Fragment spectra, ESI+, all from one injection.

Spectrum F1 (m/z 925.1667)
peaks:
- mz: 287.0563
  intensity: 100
  ann: "C15H11O6+"
- mz: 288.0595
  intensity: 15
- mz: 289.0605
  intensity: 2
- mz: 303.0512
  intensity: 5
  ann: "C15H11O7+"
- mz: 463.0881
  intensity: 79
  ann: "C21H19O12+"
- mz: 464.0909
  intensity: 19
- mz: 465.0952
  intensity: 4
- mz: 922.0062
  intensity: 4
The ion is C42H37O24+. It comes off at 3.8 min.

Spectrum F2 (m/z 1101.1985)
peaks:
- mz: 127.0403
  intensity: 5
  ann: "C6H7O3+"
- mz: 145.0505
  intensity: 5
  ann: "C6H9O4+"
- mz: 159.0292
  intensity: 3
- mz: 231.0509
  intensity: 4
  ann: "C9H11O7+"
- mz: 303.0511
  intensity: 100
  ann: "C15H11O7+"
- mz: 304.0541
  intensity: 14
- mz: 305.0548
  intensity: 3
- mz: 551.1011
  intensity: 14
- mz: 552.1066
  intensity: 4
The ion is C48H45O30+. It comes off at 4.0 min.
Chance of each structure for C24H22O15 [2M+H]+: 30% Quercetin 3-O-malonylglucoside, O=C(O)CC(=O)OCC1OC(Oc2c(-c3ccc(O)c(O)c3)oc3cc(O)cc(O)c3c2=O)C(O)C(O)C1O; 70% other

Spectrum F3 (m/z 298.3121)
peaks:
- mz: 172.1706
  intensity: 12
  ann: "C10H22NO+"
- mz: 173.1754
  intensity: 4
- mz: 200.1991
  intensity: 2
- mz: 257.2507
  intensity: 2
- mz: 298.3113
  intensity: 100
  ann: "C19H40NO+ precursor"
The ion is C19H40NO+. It comes off at 8.9 min.
Chance of each structure for C19H39NO [M+H]+: 11% N-nonyldecanamide, CCCCCCCCCNC(=O)CCCCCCCCC; 8% 8-methyl-N-(7-methyloctyl)nonanamide, CC(C)CCCCCCNC(=O)CCCCCCC(C)C; 7% N-(7-methyloctyl)decanamide, CCCCCCCCCC(=O)NCCCCCCC(C)C; 74% other

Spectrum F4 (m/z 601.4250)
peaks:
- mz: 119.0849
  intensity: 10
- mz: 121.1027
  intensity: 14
  ann: "C9H13+"
- mz: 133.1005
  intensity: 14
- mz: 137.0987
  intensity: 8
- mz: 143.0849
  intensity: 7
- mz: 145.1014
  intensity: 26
  ann: "C11H13+"
- mz: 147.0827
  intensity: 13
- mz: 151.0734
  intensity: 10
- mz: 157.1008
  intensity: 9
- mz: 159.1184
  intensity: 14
  ann: "C12H15+"
- mz: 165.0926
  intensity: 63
  ann: "C10H13O2+"
- mz: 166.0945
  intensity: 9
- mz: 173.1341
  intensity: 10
  ann: "C13H17+"
- mz: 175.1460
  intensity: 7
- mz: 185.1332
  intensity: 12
  ann: "C14H17+"
- mz: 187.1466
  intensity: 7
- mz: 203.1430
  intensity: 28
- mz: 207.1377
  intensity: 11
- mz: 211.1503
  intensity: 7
  ann: "C16H19+"
- mz: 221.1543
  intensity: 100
  ann: "C14H21O2+"
- mz: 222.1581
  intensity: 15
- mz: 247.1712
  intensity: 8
  ann: "C16H23O2+"
- mz: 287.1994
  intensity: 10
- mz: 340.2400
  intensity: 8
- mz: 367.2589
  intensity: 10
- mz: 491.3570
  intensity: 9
  ann: "C33H47O3+"
- mz: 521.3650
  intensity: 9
  ann: "C34H49O4+ loss of C6H8"
- mz: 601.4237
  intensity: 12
  ann: "C40H57O4+ precursor"
The ion is C40H57O4+. It comes off at 9.2 min.

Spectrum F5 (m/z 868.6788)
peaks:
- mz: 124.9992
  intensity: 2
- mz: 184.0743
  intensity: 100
  ann: "C5H15NO4P+"
- mz: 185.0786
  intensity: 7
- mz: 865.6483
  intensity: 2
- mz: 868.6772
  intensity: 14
  ann: "C50H95NO8P+ precursor"
Lipid PC 42:3 (C50H94NO8P, [M+H]+); chains and positions are not fixed. It comes off at 9.9 min.

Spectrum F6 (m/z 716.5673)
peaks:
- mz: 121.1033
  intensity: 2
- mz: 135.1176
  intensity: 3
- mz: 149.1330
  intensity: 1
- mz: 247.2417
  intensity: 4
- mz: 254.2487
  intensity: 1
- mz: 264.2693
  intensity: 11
  ann: "C18H34N+"
- mz: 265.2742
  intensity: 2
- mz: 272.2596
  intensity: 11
  ann: "C16H34NO2+"
- mz: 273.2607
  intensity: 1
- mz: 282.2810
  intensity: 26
  ann: "C18H36NO+"
- mz: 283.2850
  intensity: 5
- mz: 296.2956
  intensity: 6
  ann: "C19H38NO+"
- mz: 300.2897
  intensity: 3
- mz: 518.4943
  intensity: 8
  ann: "C34H64NO2+"
- mz: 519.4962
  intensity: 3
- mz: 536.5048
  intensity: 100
  ann: "C34H66NO3+"
- mz: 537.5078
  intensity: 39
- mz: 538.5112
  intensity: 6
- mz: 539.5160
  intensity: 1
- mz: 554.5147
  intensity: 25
  ann: "C34H68NO4+"
- mz: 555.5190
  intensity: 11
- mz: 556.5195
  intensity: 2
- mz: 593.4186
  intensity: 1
The ion is C40H78NO9+. It comes off at 10.1 min.

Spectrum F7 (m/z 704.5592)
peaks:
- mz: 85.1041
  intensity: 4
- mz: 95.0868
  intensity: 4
  ann: "C7H11+"
- mz: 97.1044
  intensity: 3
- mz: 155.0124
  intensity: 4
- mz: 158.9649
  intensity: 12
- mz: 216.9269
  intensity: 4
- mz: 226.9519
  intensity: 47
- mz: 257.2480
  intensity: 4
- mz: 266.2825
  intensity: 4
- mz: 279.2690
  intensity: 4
  ann: "C19H35O+"
- mz: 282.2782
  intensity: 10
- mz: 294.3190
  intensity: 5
  ann: "C20H40N+"
- mz: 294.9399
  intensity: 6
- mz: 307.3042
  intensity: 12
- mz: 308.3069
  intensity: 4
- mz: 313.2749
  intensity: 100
  ann: "C19H37O3+"
- mz: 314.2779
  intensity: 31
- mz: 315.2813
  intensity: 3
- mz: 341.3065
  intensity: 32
  ann: "C21H41O3+"
- mz: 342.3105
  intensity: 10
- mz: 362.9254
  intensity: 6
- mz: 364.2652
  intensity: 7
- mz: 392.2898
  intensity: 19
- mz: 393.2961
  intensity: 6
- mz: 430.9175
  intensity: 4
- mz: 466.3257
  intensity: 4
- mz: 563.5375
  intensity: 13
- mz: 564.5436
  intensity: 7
The ion is C39H79NO7P+. It comes off at 13.1 min.

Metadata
Source given for the study: food metagenome
Instrument: maXis
Study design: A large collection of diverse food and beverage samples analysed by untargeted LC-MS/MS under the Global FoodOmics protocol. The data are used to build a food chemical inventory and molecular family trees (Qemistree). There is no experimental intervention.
This injection: material: red leaf lettuce
Data set: GFOP - subsets - Qemistree
